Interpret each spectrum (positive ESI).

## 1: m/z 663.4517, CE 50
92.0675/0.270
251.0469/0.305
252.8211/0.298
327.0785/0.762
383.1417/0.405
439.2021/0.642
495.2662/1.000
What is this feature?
Unknown. Retention time: 1142 s.

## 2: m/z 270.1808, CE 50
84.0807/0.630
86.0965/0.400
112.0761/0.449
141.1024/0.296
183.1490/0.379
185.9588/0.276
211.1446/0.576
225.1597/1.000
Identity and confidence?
Ion formula C13H24N3O3+; adduct and structure open. Class: Carboxylic acids and derivatives. Retention time: 1106 s.
Peak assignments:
  225.1597 = C12H21N2O2+ loss of CH3NO
  211.1446 = C11H19N2O2+ loss of C2H5NO
  183.1490 = C10H19N2O+ loss of C3H5NO2
  141.1024 = C7H13N2O+ loss of C6H11NO2
  112.0761 = C6H10NO+ loss of C7H14N2O2
  86.0965 = C5H12N+ loss of C8H12N2O3
  84.0807 = C5H10N+ loss of C8H14N2O3

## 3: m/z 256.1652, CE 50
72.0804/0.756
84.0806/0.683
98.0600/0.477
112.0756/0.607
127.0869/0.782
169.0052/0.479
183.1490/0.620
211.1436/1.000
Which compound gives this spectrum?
Unknown. Retention time: 1147 s.

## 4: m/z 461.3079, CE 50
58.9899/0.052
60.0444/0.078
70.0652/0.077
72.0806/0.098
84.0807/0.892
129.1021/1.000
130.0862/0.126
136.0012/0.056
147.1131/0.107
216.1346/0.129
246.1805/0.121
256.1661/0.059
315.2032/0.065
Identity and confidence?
C20H41N6O6+; most likely C20H40N6O6 as [M+H]+. No structure assigned. Class: Polypeptides. Retention time: 976 s.
Peak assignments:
  256.1661 = C12H22N3O3+
  246.1805 = C11H24N3O3+
  216.1346 = C9H18N3O3+
  147.1131 = C6H15N2O2+
  130.0862 = C6H12NO2+
  129.1021 = C6H13N2O+
  84.0807 = C5H10N+
  72.0806 = C4H10N+
  70.0652 = C4H8N+
  60.0444 = C2H6NO+
Chance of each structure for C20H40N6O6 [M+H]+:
  CC(C)C(NC(=O)C(CCCCN)NC(=O)C(N)CO)C(=O)NC(CCCCN)C(=O)O (in silico) (0.19)
  none of these (0.81)

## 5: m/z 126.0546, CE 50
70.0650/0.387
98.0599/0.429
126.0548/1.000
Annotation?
Ion formula C6H8NO2+; adduct and structure open. Retention time: 1118 s.
Peak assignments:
  126.0548 = C6H8NO2+ precursor
  98.0599 = C5H8NO+ loss of CO
  70.0650 = C4H8N+ loss of C2O2

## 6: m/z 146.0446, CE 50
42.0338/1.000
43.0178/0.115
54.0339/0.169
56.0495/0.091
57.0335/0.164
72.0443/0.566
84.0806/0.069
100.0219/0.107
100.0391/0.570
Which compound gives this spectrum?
Ion formula C5H8NO4+; adduct and structure open. Class: Carboxylic acids and derivatives. Retention time: 970 s.
Peak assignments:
  100.0391 = C4H6NO2+ loss of CH2O2
  72.0443 = C3H6NO+ loss of C2H2O3
  57.0335 = C3H5O+ loss of C2H3NO3
  56.0495 = C3H6N+ loss of C2H2O4
  54.0339 = C3H4N+ loss of C2H4O4
  43.0178 = C2H3O+ loss of C3H5NO3
  42.0338 = C2H4N+ loss of C3H4O4

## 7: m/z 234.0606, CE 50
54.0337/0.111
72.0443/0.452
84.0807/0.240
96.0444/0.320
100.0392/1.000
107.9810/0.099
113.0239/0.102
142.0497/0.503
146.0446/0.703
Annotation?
C8H12NO7+; most likely C8H11NO7 as [M+H]+. No structure assigned. Class: Carboxylic acids and derivatives. Retention time: 973 s.
Peak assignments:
  146.0446 = C5H8NO4+ loss of C3H4O3
  142.0497 = C6H8NO3+ loss of C2H4O4
  113.0239 = C5H5O3+ loss of C3H7NO4
  100.0392 = C4H6NO2+ loss of C4H6O5
  96.0444 = C5H6NO+ loss of C3H6O6
  84.0807 = C5H10N+ loss of C3H2O7
  72.0443 = C3H6NO+ loss of C5H6O6
  54.0337 = C3H4N+ loss of C5H8O7

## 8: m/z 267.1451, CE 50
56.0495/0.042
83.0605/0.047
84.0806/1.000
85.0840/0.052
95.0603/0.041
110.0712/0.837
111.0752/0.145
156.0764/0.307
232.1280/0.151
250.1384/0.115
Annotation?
C12H19N4O3+; most likely C12H18N4O3 as [M+H]+. No structure assigned. Class: Carboxylic acids and derivatives. Retention time: 1021 s.
Peak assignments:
  156.0764 = C6H10N3O2+ loss of C6H9NO
  110.0712 = C5H8N3+ loss of C7H11NO3
  95.0603 = C5H7N2+ loss of C7H12N2O3
  84.0806 = C5H10N+ loss of C7H9N3O3
  83.0605 = C4H7N2+ loss of C8H12N2O3
  56.0495 = C3H6N+
Chance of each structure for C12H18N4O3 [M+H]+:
  O=C(O)C(Cc1cnc[nH]1)NC(=O)C1CCCCN1 (in silico) (0.19)
  none of these (0.81)

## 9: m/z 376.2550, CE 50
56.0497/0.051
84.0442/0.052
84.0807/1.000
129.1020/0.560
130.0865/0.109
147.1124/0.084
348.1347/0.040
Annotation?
C16H34N5O5+; most likely C16H33N5O5 as [M+H]+. No structure assigned. Class: Polypeptides. Retention time: 1047 s.
Peak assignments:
  147.1124 = C6H15N2O2+
  130.0865 = C6H12NO2+
  129.1020 = C6H13N2O+
  84.0807 = C5H10N+
  84.0442 = C4H6NO+
  56.0497 = C3H6N+
Chance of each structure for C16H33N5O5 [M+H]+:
  lysylthreonyllysine, CC(O)C(NC(=O)C(N)CCCCN)C(=O)NC(CCCCN)C(=O)O (0.21)
  threonyllysyllysine, CC(O)C(N)C(=O)NC(CCCCN)C(=O)NC(CCCCN)C(=O)O (0.06)
  none of these (0.73)

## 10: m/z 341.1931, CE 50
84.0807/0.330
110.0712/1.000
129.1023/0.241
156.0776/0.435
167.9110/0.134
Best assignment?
C14H25N6O4+; most likely C14H24N6O4 as [M+H]+. No structure assigned. Class: Polypeptides. Retention time: 1028 s.
Peak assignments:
  129.1023 = C6H13N2O+
  110.0712 = C5H8N3+
  84.0807 = C5H10N+

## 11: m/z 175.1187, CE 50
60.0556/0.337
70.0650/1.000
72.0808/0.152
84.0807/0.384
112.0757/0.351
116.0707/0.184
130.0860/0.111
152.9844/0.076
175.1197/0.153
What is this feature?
Ion formula C6H15N4O2+; adduct and structure open. Class: Carboxylic acids and derivatives. Possibly formed in the source. Retention time: 978 s.
Peak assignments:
  175.1197 = C6H15N4O2+ precursor
  116.0707 = C5H10NO2+ loss of CH5N3
  84.0807 = C5H10N+ loss of CH5N3O2
  72.0808 = C4H10N+ loss of C2H5N3O2
  70.0650 = C4H8N+ loss of C2H7N3O2

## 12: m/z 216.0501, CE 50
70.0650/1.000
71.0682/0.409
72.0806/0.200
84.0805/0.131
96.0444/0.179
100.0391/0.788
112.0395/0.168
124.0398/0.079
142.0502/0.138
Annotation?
Ion formula C8H10NO6+; adduct and structure open. Class: Carboxylic acids and derivatives. Retention time: 970 s.
Peak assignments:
  142.0502 = C6H8NO3+ loss of C2H2O3
  124.0398 = C6H6NO2+ loss of C2H4O4
  112.0395 = C5H6NO2+ loss of C3H4O4
  100.0391 = C4H6NO2+ loss of C4H4O4
  96.0444 = C5H6NO+ loss of C3H4O5
  84.0805 = C5H10N+ loss of C3O6
  70.0650 = C4H8N+ loss of C4H2O6
Chance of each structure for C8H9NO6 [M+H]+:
  2-(2,5-dihydroxypyrrol-1-yl)butanedioic acid, O=C(O)CC(C(=O)O)n1c(O)ccc1O (0.45)
  none of these (0.55)

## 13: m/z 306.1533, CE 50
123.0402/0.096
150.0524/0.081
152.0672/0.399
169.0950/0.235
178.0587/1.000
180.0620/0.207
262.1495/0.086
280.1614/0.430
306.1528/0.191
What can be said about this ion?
C12H21N5NaO3+; most likely C12H21N5O3 as [M+Na]+. No structure assigned. Class: Carboxylic acids and derivatives. Retention time: 1018 s.
Peak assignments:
  306.1528 = C12H21N5NaO3+ precursor
  178.0587 = C6H9N3NaO2+ loss of C6H12N2O
  169.0950 = C6H14N2NaO2+ loss of C6H7N3O
  152.0672 = C6H11NNaO2+ loss of C6H10N4O
  150.0524 = C6H9NNaO2+ loss of C6H12N4O
Chance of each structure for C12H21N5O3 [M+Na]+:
  lysylhistidine, NCCCCC(N)C(=O)NC(Cc1cnc[nH]1)C(=O)O (0.28)
  Histidinyl-Lysine, NCCCCC(NC(=O)C(N)Cc1c[nH]cn1)C(=O)O (0.06)
  none of these (0.66)

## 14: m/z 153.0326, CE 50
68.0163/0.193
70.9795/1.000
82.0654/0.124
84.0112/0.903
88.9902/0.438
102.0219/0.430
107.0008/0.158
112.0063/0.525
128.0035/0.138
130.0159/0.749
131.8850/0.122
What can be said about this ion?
Unknown. Retention time: 1001 s.

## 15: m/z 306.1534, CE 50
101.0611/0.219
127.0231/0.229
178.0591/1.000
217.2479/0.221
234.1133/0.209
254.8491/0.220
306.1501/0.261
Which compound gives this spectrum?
C12H21N5NaO3+; most likely C12H21N5O3 as [M+Na]+. No structure assigned. Class: Carboxylic acids and derivatives. Another ion of the same compound would help confirm this. Retention time: 994 s.
Peak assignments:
  306.1501 = C12H21N5NaO3+ precursor
  178.0591 = C6H9N3NaO2+ loss of C6H12N2O

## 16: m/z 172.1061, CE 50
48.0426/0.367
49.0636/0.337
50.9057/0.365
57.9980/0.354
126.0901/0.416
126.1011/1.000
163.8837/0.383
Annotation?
Unassigned. Retention time: 1093 s.

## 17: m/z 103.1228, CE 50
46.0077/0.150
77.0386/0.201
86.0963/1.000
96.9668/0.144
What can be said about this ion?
C5H15N2+; most likely C5H14N2 as [M+H]+. No structure assigned. Class: Organonitrogen compounds. Retention time: 1129 s.
Peak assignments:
  86.0963 = C5H12N+ loss of NH3
Chance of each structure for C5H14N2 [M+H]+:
  Cadaverine, NCCCCCN (0.34)
  Dimethylaminopropylamine, CN(C)CCCN (0.06)
  N-Isopropylethylenediamine, CC(C)NCCN (0.04)
  none of these (0.56)

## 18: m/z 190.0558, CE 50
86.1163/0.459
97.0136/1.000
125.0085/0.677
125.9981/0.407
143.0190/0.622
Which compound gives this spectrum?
Not annotated. Retention time: 1004 s.

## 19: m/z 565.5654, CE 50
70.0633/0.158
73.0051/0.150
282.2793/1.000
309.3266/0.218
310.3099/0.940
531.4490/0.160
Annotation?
C36H73N2O2+; most likely C36H72N2O2 as [M+H]+. No structure assigned. Retention time: 1187 s.
Peak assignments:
  310.3099 = C20H40NO+
  309.3266 = C20H41N2+
  282.2793 = C18H36NO+
Chance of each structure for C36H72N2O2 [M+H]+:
  N-[2-(hexadecanoylamino)ethyl]octadecanamide, CCCCCCCCCCCCCCCCCC(=O)NCCNC(=O)CCCCCCCCCCCCCCC (0.30)
  CCCCCCCCCCCCCCCC(=O)NCCN(CC)C(=O)CCCCCCCCCCCCCCC (in silico) (0.05)
  none of these (0.65)

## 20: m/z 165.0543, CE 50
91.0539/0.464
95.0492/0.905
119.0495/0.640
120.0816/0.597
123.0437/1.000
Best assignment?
The ion is best explained as C9H9O3+. Retention time: 1076 s.
Peak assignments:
  123.0437 = C7H7O2+ loss of C2H2O
  119.0495 = C8H7O+ loss of CH2O2
  95.0492 = C6H7O+ loss of C3H2O2
  91.0539 = C7H7+ loss of C2H2O3

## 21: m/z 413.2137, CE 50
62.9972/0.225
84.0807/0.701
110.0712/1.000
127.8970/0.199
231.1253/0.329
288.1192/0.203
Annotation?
C17H29N6O6+; most likely C17H28N6O6 as [M+H]+. No structure assigned. Class: Polypeptides. Retention time: 1041 s.
Peak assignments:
  288.1192 = C11H18N3O6+ loss of C6H11N3
  231.1253 = C14H17NO2+•
  110.0712 = C5H8N3+
  84.0807 = C5H10N+
Chance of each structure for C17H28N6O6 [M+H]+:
  NCCCCC(N)C(=O)NC(Cc1cnc[nH]1)C(=O)NC(CCC(=O)O)C(=O)O (0.46)
  none of these (0.54)

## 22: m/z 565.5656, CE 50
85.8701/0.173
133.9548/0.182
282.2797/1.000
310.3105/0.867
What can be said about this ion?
Ion formula C36H73N2O2+; adduct and structure open. Retention time: 1119 s.
Peak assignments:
  310.3105 = C20H40NO+
  282.2797 = C18H36NO+
Chance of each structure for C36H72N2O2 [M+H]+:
  N-[2-(hexadecanoylamino)ethyl]octadecanamide, CCCCCCCCCCCCCCCCCC(=O)NCCNC(=O)CCCCCCCCCCCCCCC (0.37)
  N-[4-(hexadecanoylamino)butyl]hexadecanamide, CCCCCCCCCCCCCCCC(=O)NCCCCNC(=O)CCCCCCCCCCCCCCC (0.04)
  none of these (0.59)

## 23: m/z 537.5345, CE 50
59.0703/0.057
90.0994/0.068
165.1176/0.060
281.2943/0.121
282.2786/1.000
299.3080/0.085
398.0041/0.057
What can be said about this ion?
C34H69N2O2+; most likely C34H68N2O2 as [M+H]+. No structure assigned. Class: Fatty Acyls. Retention time: 1176 s.
Peak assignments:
  282.2786 = C18H36NO+
  281.2943 = C18H37N2+
Chance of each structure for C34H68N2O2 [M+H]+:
  N-[2-(hexadecanoylamino)ethyl]hexadecanamide, CCCCCCCCCCCCCCCC(=O)NCCNC(=O)CCCCCCCCCCCCCCC (0.55)
  2-hexyl-N-[2-(2-hexyldecanoylamino)ethyl]decanamide, CCCCCCCCC(CCCCCC)C(=O)NCCNC(=O)C(CCCCCC)CCCCCCCC (0.04)
  none of these (0.41)

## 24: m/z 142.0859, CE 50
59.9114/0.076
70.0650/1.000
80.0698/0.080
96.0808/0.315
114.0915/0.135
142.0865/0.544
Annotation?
Ion formula C7H12NO2+; adduct and structure open. Retention time: 1184 s.
Peak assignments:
  142.0865 = C7H12NO2+ precursor
  114.0915 = C6H12NO+ loss of CO
  96.0808 = C6H10N+ loss of CH2O2
  70.0650 = C4H8N+ loss of C3H4O2
Chance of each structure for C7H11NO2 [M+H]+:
  CC1OC(=O)C2CCCN12 (0.18)
  none of these (0.82)

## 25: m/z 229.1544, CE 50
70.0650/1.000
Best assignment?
Ion formula C11H21N2O3+; adduct and structure open. Retention time: 1050 s.
Peak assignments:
  70.0650 = C4H8N+ loss of C7H13NO3
Chance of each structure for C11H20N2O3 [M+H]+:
  Pro-ile, CCC(C)C(NC(=O)C1CCCN1)C(=O)O (0.11)
  none of these (0.89)

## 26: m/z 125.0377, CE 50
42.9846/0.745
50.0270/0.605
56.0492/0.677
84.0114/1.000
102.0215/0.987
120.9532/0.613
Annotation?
No annotation. Retention time: 1006 s.

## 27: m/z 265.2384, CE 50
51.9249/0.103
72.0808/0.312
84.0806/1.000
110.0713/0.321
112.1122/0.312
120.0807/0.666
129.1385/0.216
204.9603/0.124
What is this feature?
C15H29N4+; most likely C15H28N4 as [M+H]+. No structure assigned. Class: Pyridines and derivatives. Retention time: 996 s.
Peak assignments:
  129.1385 = C7H17N2+ loss of C8H12N2
  120.0807 = C8H10N+ loss of C7H19N3
  112.1122 = C7H14N+ loss of C8H15N3
  110.0713 = C5H8N3+ loss of C10H21N
  84.0806 = C5H10N+ loss of C10H19N3
  72.0808 = C4H10N+ loss of C11H19N3
Chance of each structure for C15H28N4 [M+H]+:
  NCCCNCCCCNCCCc1cccnc1 (in silico) (0.19)
  NCCCNCCCCNCc1ccc(CN)cc1 (0.03)
  none of these (0.78)

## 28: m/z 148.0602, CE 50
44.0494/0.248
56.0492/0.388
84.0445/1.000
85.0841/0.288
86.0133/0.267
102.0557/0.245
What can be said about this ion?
C5H10NO4+; most likely C5H9NO4 as [M+H]+. No structure assigned. Class: Carboxylic acids and derivatives. Retention time: 1135 s.
Peak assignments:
  102.0557 = C4H8NO2+ loss of CH2O2
  84.0445 = C4H6NO+ loss of CH2O2 + H2O
  56.0492 = C3H6N+ loss of C2H4O4
  44.0494 = C2H6N+ loss of C3H4O4
Chance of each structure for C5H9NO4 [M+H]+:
  glutamic acid, NC(CCC(=O)O)C(=O)O (0.35)
  none of these (0.65)

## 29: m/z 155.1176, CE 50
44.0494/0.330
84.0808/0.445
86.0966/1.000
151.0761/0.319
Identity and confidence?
Ion formula C8H15N2O+; adduct and structure open. Retention time: 1072 s.
Peak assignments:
  86.0966 = C5H12N+ loss of C3H3NO
  84.0808 = C5H10N+ loss of C3H5NO
  44.0494 = C2H6N+ loss of C6H9NO

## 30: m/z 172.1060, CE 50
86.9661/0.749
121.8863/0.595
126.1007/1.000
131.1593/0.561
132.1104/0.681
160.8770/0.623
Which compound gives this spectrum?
Not annotated. Retention time: 1122 s.

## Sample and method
Mass spectrometer: Thermo Orbitrap Exploris 240
Run type: pooled QC
Sample: material: Bacterial cells
Study: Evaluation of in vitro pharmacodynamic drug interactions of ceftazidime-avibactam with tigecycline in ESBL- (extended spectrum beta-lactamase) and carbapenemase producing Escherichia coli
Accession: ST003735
